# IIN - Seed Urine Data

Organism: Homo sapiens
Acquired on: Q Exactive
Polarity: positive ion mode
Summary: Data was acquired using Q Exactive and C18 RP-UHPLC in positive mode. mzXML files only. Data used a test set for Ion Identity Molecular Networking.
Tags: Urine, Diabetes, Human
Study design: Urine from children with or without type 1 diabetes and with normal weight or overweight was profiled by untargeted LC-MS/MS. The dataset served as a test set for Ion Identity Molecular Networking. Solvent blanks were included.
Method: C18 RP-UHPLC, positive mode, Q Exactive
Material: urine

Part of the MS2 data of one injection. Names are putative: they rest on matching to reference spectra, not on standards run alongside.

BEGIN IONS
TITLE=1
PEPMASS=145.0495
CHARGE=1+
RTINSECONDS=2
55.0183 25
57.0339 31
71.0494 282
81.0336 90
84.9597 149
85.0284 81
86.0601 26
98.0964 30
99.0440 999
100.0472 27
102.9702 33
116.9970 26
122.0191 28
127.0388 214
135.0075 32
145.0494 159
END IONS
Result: Assigned ions: 127.0388 C6H7O3+, 99.0440 C5H7O2+, 71.0494 C4H7O+. The ion is C6H9O4+. Confidence 1.00.

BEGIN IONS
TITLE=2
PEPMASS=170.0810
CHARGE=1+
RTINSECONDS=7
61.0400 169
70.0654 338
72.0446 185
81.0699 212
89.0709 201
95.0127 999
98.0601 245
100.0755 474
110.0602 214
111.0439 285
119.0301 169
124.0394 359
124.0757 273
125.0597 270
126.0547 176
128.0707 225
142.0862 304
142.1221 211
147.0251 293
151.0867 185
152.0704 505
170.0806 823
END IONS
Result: The ion is C8H12NO3+. Confidence 0.99.

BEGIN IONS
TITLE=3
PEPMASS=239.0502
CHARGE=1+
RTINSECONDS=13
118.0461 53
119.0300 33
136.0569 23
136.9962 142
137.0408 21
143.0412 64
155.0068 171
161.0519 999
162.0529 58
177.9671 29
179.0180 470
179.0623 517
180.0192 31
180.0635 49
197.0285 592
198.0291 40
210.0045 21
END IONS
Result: Unassigned.

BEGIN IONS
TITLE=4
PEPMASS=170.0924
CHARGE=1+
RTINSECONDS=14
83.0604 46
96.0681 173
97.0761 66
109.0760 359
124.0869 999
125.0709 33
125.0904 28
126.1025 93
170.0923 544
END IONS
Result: Fragments: 126.1025 C6H12N3+, 124.0869 C6H10N3+, 109.0760 C6H9N2+. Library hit: 3-methylhistidine; C7H11N3O2; [M+H]+; Cn1cncc1CC(N)C(=O)O. The spectrum does not separate it from 1-Methyl-L-histidine (Cn1cnc(CC(N)C(=O)O)c1).

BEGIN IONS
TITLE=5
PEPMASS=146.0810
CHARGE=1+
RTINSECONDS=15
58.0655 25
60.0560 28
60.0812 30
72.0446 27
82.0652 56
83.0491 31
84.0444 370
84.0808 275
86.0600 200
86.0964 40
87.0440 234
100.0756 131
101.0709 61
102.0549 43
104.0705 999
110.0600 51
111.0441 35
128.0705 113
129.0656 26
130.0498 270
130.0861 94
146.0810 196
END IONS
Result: Fragments: 104.0705 C4H10NO2+, 84.0444 C4H6NO+. The ion is C6H12NO3+. Confidence 1.00.

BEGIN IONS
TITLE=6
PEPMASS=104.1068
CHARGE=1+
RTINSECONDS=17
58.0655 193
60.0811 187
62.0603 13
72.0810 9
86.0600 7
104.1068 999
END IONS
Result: Fragment formulas: 72.0810 C4H10N+, 62.0603 C2H8NO+, 60.0811 C3H10N+, 58.0655 C3H8N+. Choline, C[N+](C)(C)CCO; C5H14NO, [M]+. No standard was run. Confidence 0.92.
Structure candidates for C5H14NO [M]+, most likely first: Choline, C[N+](C)(C)CCO, p=0.92; none of these, p=0.08

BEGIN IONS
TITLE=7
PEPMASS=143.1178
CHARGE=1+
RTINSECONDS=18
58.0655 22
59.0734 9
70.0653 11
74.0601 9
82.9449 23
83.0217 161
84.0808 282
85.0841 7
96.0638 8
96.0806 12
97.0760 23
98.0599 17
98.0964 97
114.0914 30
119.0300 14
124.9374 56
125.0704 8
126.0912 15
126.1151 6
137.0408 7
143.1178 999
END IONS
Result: Main product ions: 114.0914 C6H12NO+, 98.0964 C6H12N+, 84.0808 C5H10N+. The ion is C7H15N2O+. Confidence 0.98.

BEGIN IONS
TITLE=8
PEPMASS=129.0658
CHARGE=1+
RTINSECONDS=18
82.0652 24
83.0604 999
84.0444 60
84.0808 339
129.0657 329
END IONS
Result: Fragments: 84.0444 C4H6NO+, 83.0604 C4H7N2+. The ion is C5H9N2O2+. Confidence 1.00.
Structure candidates, most likely first: Glutamine, NC(=O)CCC(N)C(=O)O as [M+H-H2O]+, p=0.30; 2-Amino-4-cyanobutanoic acid, N#CCCC(N)C(=O)O as [M+H]+, p=0.17; 5-amino-3,4-dihydro-2H-pyrrole-2-carboxylic acid, NC1=NC(C(=O)O)CC1 as [M+H]+, p=0.06; none of these, p=0.47

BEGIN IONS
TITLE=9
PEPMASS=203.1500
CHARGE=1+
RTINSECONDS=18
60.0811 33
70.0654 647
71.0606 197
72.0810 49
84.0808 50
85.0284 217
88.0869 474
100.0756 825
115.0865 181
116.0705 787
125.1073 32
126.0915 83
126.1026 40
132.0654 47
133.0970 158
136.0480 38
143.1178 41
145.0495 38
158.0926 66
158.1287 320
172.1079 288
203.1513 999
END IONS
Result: Main product ions: 116.0705 C5H10NO2+, 100.0756 C5H10NO+, 88.0869 C3H10N3+, 70.0654 C4H8N+. C8H19N4O2+; most likely C8H18N4O2 as [M+H]+. No structure assigned. Confidence 0.96.
Structure candidates for C8H18N4O2 [M+H]+, most likely first: Symmetric dimethylarginine, CN=C(NC)NCCCC(N)C(=O)O, p=0.42; none of these, p=0.58

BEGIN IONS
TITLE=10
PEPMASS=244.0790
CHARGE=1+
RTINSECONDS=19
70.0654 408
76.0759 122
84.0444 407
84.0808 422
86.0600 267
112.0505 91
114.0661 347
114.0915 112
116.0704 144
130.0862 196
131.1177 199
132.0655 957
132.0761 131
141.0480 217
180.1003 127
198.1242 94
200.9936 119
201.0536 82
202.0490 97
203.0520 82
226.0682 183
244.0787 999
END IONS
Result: Fragment formulas: 132.0655 C5H10NO3+, 84.0808 C5H10N+. C8H15NNaO6+; most likely C8H15NO6 as [M+Na]+. No structure assigned. Confidence 0.91.
Structure candidates for C8H15NO6 [M+Na]+, most likely first: N-acetylglucosamine, CC(=O)NC1C(O)OC(CO)C(O)C1O, p=0.06; N-Acetyl-D-Mannosamine, CC(=O)NC(C=O)C(O)C(O)C(O)CO, p=0.05; none of these, p=0.89

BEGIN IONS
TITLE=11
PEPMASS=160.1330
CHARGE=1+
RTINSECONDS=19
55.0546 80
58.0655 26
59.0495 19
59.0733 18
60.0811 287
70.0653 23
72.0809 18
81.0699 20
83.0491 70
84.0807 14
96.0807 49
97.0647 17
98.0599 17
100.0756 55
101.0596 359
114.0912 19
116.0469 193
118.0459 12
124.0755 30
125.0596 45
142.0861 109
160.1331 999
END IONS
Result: Fragment formulas: 101.0596 C5H9O2+, 83.0491 C5H7O+, 60.0811 C3H10N+, 55.0546 C4H7+. The ion is C8H18NO2+. Confidence 1.00.

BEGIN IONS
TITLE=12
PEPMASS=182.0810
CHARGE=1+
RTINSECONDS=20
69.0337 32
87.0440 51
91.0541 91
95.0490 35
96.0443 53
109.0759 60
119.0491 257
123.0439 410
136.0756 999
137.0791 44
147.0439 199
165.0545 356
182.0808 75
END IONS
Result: Peaks explained: 165.0545 C9H9O3+, 136.0756 C8H10NO+, 123.0439 C7H7O2+, 119.0491 C8H7O+. The ion is C9H12NO3+. Likely class: Carboxylic acids and derivatives. Confidence 1.00.

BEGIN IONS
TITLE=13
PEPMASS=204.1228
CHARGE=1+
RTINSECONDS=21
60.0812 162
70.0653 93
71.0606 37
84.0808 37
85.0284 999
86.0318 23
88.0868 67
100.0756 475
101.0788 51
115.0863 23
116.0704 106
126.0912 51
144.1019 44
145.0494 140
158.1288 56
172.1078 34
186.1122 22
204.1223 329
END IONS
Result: Fragment formulas: 145.0494 C6H9O4+, 116.0704 C5H10NO2+, 100.0756 C5H10NO+, 85.0284 C4H5O2+, 70.0653 C4H8N+, 60.0812 C3H10N+. The ion is C9H18NO4+. Confidence 1.00.

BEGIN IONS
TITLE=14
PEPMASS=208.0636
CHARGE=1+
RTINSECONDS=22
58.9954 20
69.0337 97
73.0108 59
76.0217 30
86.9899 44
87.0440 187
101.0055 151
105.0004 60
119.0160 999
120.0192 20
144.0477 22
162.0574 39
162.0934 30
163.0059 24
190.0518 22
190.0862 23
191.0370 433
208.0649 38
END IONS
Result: Peaks explained: 191.0370 C7H11O4S+, 119.0160 C4H7O2S+, 105.0004 C3H5O2S+, 101.0055 C4H5OS+, 87.0440 C4H7O2+, 69.0337 C4H5O+. The ion is C7H14NO4S+. Confidence 1.00.

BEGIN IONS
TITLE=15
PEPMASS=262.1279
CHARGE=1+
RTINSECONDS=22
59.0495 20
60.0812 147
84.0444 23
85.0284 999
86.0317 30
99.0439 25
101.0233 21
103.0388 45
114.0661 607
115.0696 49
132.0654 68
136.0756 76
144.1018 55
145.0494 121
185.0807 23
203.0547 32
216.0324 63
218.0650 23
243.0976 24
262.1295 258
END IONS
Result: [M+H]+ of CAR 4:1;O2, C11H19NO6 (rule-based lipid annotation). Only the carbons, unsaturation and extra oxygens of the chain are known.

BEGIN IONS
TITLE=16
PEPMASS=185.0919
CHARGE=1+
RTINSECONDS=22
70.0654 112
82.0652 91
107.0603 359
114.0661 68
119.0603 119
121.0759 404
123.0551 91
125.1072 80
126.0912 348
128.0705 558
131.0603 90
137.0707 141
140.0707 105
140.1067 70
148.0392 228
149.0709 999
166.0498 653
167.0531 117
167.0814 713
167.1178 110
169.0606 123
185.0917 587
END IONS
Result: Fragment formulas: 167.0814 C8H11N2O2+, 149.0709 C8H9N2O+, 128.0705 C6H10NO2+. C8H13N2O3+; most likely C8H12N2O3 as [M+H]+. No structure assigned. Confidence 0.77.
Structure candidates for C8H12N2O3 [M+H]+, most likely first: 4-pyrazin-2-ylbutane-1,2,3-triol, OCC(O)C(O)Cc1cnccn1, p=0.10; 3-[3-(hydroxymethyl)pyrazin-2-yl]propane-1,2-diol, OCc1nccnc1CC(O)CO, p=0.04; none of these, p=0.86

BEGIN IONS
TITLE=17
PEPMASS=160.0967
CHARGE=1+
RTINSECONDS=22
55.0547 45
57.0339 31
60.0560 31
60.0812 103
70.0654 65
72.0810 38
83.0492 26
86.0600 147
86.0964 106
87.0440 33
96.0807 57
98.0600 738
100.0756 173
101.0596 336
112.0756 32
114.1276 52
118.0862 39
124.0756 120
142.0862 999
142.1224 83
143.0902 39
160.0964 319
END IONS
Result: Assigned ions: 142.0862 C7H12NO2+, 98.0600 C5H8NO+. The ion is C7H14NO3+. Likely class: Pyrrolidines. Confidence 1.00.

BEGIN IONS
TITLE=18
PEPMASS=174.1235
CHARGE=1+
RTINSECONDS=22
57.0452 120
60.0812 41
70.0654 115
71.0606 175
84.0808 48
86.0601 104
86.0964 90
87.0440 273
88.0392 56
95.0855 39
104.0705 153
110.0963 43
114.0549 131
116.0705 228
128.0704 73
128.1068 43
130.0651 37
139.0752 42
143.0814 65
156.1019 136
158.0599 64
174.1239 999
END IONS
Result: C7H16N3O2+; most likely C7H15N3O2 as [M+H]+. No structure assigned. Likely class: Carboxylic acids and derivatives. Confidence 0.94.
Structure candidates for C7H15N3O2 [M+H]+, most likely first: CN=C(NC)NCCCC(=O)O (in silico), p=0.22; none of these, p=0.78

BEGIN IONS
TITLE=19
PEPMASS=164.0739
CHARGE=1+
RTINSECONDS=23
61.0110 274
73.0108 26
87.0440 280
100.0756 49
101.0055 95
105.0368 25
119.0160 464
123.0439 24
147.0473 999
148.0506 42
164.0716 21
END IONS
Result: Assigned ions: 147.0473 C6H11O2S+, 119.0160 C4H7O2S+. The ion is C6H14NO2S+. Likely class: Carboxylic acids and derivatives. Confidence 1.00.

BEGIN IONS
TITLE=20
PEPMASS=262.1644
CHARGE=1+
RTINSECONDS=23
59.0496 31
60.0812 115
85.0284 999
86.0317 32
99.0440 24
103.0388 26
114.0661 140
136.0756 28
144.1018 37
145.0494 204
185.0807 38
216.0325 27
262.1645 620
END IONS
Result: Peaks explained: 145.0494 C6H9O4+, 85.0284 C4H5O2+, 60.0812 C3H10N+. CAR 5:0;O, C12H23NO5, [M+H]+; acylcarnitine by its class-specific fragments.

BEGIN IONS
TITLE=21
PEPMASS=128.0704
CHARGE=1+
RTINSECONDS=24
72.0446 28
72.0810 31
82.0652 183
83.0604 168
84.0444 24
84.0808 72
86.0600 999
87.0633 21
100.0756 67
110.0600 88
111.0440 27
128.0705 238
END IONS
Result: The ion is C6H10NO2+. May be an in-source fragment. Confidence 0.91. Co-elutes with 16, which gives this ion as a fragment: possibly formed in the source.

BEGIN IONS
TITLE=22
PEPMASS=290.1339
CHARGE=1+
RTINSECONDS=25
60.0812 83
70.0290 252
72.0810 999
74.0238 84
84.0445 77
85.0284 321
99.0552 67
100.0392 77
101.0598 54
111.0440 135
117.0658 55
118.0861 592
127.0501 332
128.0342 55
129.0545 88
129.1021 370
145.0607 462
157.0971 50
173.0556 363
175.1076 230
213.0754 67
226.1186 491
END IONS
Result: Peaks explained: 118.0861 C5H12NO2+, 72.0810 C4H10N+. C11H20N3O6+; most likely C11H19N3O6 as [M+H]+. No structure assigned. Confidence 1.00.
Structure candidates for C11H19N3O6 [M+H]+, most likely first: Asp-Gly-Val, CC(C)C(NC(=O)CNC(=O)C(N)CC(=O)O)C(=O)O, p=0.08; CC(C)C(NC(=O)CNC(=O)CC(N)C(=O)O)C(=O)O (in silico), p=0.03; none of these, p=0.89

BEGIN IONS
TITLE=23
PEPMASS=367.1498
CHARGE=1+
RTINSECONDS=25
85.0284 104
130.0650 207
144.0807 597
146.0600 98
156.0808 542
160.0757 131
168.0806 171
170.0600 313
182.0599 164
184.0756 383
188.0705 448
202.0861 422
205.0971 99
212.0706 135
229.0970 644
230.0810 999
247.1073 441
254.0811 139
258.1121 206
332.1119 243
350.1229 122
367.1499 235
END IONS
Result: Peaks explained: 230.0810 C13H12NO3+, 229.0970 C13H13N2O2+, 144.0807 C10H10N+. Best formula C17H22N2O7 as [M+H]+; not identified further.

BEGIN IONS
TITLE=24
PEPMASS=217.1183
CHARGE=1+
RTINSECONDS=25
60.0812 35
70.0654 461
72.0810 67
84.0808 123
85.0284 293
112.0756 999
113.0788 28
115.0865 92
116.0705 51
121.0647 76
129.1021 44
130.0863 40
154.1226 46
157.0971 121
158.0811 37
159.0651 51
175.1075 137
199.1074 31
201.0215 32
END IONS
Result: Fragment formulas: 112.0756 C6H10NO+, 85.0284 C4H5O2+, 70.0654 C4H8N+. C9H16N2O4, seen as [M+H]+. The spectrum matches 2,5-Bis(acetylamino)pentanoic acid, CC(=O)NCCCC(NC(C)=O)C(=O)O (MSI level 2).

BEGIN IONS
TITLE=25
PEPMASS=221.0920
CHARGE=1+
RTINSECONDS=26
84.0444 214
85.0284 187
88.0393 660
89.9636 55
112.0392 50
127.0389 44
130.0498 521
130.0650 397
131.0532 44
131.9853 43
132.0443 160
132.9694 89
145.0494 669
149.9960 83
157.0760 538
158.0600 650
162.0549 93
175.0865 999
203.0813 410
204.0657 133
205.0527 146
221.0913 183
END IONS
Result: Fragments: 175.0865 C10H11N2O+, 158.0600 C10H8NO+, 157.0760 C10H9N2+, 88.0393 C3H6NO2+. C11H13N2O3+; most likely C11H12N2O3 as [M+H]+. No structure assigned. Confidence 0.97.
Structure candidates for C11H12N2O3 [M+H]+, most likely first: Oxindolylalanine, NC(CC1C(=O)Nc2ccccc21)C(=O)O, p=0.33; O=C(O)C1CC2(O)c3ccccc3NC2N1, p=0.12; O=CC1CC2(O)c3ccccc3NC2(O)N1, p=0.05; none of these, p=0.50
